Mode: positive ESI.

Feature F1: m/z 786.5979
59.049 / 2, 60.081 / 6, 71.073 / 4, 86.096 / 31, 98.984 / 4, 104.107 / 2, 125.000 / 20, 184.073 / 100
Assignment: [M+H]+ of PC 36:2, C44H84NO8P (rule-based lipid annotation). Only the total of carbons and double bonds is known. tR 5.3 min.
Peak formulas, by exact mass: 184.073 C5H15NO4P+; 125.000 C2H6O4P+; 86.096 C5H12N+; 60.081 C3H10N+

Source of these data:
Source: Mus musculus
Instrument: Q Exactive
Method: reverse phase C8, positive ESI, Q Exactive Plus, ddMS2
Time: 12 days post infection
Material: colon contents
Treatment: uninfected control
Title: Mice GIMap Large-Intestine Positive
Accession: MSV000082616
